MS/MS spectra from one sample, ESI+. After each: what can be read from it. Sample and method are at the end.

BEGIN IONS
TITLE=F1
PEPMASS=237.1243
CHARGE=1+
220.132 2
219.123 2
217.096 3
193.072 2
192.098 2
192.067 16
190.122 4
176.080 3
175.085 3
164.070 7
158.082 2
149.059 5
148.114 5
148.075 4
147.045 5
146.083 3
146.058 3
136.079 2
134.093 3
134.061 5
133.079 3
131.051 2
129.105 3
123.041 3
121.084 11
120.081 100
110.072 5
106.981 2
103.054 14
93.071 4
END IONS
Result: Ion C12H17N2O3+, likely [M+H]+ of C12H16N2O3; structure open. Class: Carboxylic acids and derivatives. Estimated probability 0.92. RT = 54 s

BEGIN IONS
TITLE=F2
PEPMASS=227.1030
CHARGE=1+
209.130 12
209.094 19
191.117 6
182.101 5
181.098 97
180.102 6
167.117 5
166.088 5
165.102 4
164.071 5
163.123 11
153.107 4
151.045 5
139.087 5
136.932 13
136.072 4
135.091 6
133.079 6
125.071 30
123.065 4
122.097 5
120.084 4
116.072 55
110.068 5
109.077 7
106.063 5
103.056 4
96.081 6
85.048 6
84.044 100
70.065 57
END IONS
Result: The ion is C10H15N2O4+. Class: Carboxylic acids and derivatives. Estimated probability 1.00. RT = 50 s

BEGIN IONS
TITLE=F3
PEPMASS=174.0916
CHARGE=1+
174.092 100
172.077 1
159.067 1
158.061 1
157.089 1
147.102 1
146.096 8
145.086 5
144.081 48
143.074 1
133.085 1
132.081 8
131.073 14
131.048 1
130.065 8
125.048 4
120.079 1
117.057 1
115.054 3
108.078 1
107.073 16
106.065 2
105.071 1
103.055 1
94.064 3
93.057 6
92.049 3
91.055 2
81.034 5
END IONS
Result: Main product ions: 144.081 C10H10N+, 132.081 C9H10N+. The ion is C11H12NO+. Estimated probability 0.99. RT = 51 s.
Candidates, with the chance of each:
C[n+]1cccc(Cc2ccco2)c1 as [M]+ (in silico): 0.06
5-(furan-2-ylmethyl)-2-methylpyridine, Cc1ccc(Cc2ccco2)cn1 as [M+H]+: 0.04
not listed: 0.90

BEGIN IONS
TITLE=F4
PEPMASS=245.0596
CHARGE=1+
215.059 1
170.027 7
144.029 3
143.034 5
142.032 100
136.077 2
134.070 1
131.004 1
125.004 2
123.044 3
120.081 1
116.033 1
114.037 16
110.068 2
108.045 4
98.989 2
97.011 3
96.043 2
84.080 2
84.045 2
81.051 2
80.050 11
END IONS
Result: Peaks explained: 142.032 C6H8NOS+, 114.037 C5H8NS+. Ion C9H13N2O4S+, likely [M+H]+ of C9H12N2O4S; structure open. Class: Carboxylic acids and derivatives. Estimated probability 0.98. RT = 78 s.
Candidates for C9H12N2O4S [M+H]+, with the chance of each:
O=C(O)CNC(=O)C1CSC2CCC(=O)N21 (in silico): 0.10
O=C(O)CNC(=O)C12CCC(=O)N1CCS2 (in silico): 0.05
not listed: 0.85

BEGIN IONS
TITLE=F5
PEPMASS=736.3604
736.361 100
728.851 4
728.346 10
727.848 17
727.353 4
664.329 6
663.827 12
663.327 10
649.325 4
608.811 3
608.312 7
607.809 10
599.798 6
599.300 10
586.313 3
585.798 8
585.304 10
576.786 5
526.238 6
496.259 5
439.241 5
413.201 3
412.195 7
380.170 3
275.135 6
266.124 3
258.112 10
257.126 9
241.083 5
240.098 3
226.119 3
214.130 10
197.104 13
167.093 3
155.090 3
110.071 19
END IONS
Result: No annotation. RT = 66 s

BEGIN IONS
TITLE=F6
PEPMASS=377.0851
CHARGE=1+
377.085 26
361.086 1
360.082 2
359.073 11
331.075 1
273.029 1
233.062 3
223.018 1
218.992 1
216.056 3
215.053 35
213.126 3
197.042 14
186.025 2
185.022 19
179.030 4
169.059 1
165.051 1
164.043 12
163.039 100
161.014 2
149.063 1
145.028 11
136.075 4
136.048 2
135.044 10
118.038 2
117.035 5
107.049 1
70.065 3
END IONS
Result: Peaks explained: 215.053 C7H12NaO6+, 163.039 C9H7O3+. C16H18O9, [M+Na]+: Chlorogenic Acid or an isomer (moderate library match). O=C(C=Cc1ccc(O)c(O)c1)OC1CC(O)(C(=O)O)CC(O)C1O Could also be Cryptochlorogenic acid (O=C(C=Cc1ccc(O)c(O)c1)OC1C(O)CC(O)(C(=O)O)CC1O). Class: Organooxygen compounds. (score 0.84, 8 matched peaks). RT = 89 s

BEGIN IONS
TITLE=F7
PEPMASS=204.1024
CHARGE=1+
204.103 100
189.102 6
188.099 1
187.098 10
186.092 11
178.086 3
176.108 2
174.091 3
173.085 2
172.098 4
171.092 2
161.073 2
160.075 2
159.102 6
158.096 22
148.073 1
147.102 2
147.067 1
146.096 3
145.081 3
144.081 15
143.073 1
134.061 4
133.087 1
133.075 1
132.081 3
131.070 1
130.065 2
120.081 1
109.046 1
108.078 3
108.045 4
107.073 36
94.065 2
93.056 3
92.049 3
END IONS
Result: The ion is C12H14NO2+. Estimated probability 0.99. RT = 33 s.
Candidates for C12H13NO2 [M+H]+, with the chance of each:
Cc1ccc(Cc2ccc(CO)o2)cn1 (in silico): 0.11
not listed: 0.89

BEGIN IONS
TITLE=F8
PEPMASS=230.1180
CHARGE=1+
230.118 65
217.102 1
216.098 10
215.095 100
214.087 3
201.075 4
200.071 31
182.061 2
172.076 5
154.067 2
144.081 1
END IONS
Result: Ion C14H16NO2+, likely [M+H]+ of C14H15NO2; structure open. Estimated probability 0.98. RT = 63 s

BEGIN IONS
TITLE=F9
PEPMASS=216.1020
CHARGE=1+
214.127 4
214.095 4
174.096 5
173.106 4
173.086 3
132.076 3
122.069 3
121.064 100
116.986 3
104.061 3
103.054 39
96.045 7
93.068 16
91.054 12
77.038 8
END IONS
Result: Main product ions: 121.064 C8H9O+, 103.054 C8H7+, 91.054 C7H7+, 77.038 C6H5+. The ion is C13H14NO2+. Estimated probability 1.00. RT = 71 s

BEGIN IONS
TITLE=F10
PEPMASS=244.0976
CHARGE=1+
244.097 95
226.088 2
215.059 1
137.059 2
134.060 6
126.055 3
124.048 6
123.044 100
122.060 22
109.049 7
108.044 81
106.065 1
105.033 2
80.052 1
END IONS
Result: Peaks explained: 123.044 C7H7O2+, 122.060 C7H8NO+, 108.044 C6H6NO+. Level 3: related to the [M+H]+ ion of Equol, Oc1ccc(C2COc3cc(O)ccc3C2)cc1, with +N -CH (+0.9952 Da). Formula C14H13NO3, [M+H]+. The scaffold is a hypothesis. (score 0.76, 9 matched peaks). RT = 61 s

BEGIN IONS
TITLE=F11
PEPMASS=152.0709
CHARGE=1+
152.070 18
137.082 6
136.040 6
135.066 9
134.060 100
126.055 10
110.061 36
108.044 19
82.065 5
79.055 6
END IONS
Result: Ion C8H10NO2+, likely [M+H]+ of C8H9NO2; structure open. Estimated probability 0.97. RT = 69 s

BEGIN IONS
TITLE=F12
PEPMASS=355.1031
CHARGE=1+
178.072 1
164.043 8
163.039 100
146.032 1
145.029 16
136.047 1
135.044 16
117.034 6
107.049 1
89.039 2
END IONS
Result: Neutral formula C16H18O9 ([M+H]+); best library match Chlorogenic Acid, SMILES O=C(C=Cc1ccc(O)c(O)c1)OC1CC(O)(C(=O)O)CC(O)C1O. Ambiguous: Cryptochlorogenic acid (O=C(C=Cc1ccc(O)c(O)c1)OC1C(O)CC(O)(C(=O)O)CC1O) fits too. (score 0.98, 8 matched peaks). RT = 89 s

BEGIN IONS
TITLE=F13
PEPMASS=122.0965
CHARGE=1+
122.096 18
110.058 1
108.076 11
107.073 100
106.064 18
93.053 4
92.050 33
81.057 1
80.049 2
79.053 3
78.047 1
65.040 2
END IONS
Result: Fragments: 106.064 C7H8N+, 92.050 C6H6N+. Ion C8H12N+, likely [M+H]+ of C8H11N; structure open. Estimated probability 0.95. RT = 24 s

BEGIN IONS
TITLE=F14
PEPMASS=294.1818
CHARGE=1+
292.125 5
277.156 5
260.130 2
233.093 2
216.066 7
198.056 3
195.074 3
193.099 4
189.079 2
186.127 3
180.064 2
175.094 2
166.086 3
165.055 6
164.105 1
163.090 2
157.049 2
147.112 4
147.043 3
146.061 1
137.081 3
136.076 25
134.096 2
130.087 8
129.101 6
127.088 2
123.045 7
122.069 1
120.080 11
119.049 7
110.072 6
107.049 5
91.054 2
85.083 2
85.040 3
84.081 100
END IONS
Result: Ion formula probably C15H24N3O3+. Class: Carboxylic acids and derivatives. Estimated probability 0.76. RT = 32 s

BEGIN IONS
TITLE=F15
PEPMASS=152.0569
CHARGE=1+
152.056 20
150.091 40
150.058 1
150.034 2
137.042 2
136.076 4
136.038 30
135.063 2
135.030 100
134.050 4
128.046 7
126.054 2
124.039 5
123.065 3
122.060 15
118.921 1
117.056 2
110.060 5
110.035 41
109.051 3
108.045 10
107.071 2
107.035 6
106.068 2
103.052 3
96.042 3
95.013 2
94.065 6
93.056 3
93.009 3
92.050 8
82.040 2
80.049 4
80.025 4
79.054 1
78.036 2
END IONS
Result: The ion is C5H6N5O+. Estimated probability 1.00. RT = 27 s

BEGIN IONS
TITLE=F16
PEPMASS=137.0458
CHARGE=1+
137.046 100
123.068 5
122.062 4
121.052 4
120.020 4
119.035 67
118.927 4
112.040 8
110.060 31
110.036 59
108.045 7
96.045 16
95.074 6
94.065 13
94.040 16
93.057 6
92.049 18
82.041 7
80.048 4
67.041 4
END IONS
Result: Fragments: 119.035 C5H3N4+, 110.036 C4H4N3O+, 94.040 C4H4N3+, 82.041 C3H4N3+. Ion C5H5N4O+, likely [M+H]+ of C5H4N4O; structure open. Estimated probability 0.93. RT = 27 s.
Candidates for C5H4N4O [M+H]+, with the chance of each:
Hypoxanthine, Oc1ncnc2nc[nH]c12: 0.34
Allopurinol, Oc1ncnc2n[nH]cc12: 0.19
3-hydroxyimidazo[4,5-b]pyrazine, On1cnc2nccnc21: 0.09
not listed: 0.38

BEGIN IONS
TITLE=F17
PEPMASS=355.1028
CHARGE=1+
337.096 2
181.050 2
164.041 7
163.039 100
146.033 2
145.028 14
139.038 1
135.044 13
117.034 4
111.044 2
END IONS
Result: [M+H]+ of Chlorogenic Acid (C16H18O9); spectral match. O=C(C=Cc1ccc(O)c(O)c1)OC1CC(O)(C(=O)O)CC(O)C1O The spectrum does not separate it from Cryptochlorogenic acid (O=C(C=Cc1ccc(O)c(O)c1)OC1C(O)CC(O)(C(=O)O)CC1O). Class: Organooxygen compounds. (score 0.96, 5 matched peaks). RT = 62 s

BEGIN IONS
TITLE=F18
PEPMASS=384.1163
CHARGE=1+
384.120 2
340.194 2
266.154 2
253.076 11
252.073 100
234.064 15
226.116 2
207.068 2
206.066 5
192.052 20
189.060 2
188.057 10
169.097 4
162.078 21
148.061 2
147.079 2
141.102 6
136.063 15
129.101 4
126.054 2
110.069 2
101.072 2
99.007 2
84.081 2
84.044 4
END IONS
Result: Putatively S-N6-succinyladenosine (C14H17N5O8, [M+H]+): OC(=O)CC(Nc1ncnc2c1ncn2C1OC(CO)C(O)C1O)C(=O)O. Belongs to Nucleosides, nucleotides, and analogues / Purine nucleosides. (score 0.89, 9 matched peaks). RT = 73 s

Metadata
Organism: Homo sapiens
Instrument: maXis
Material: saliva
Extract: methanol
Time: time point 4
Project: SEED - Saliva Metabolomics
Keywords: SEED, Saliva
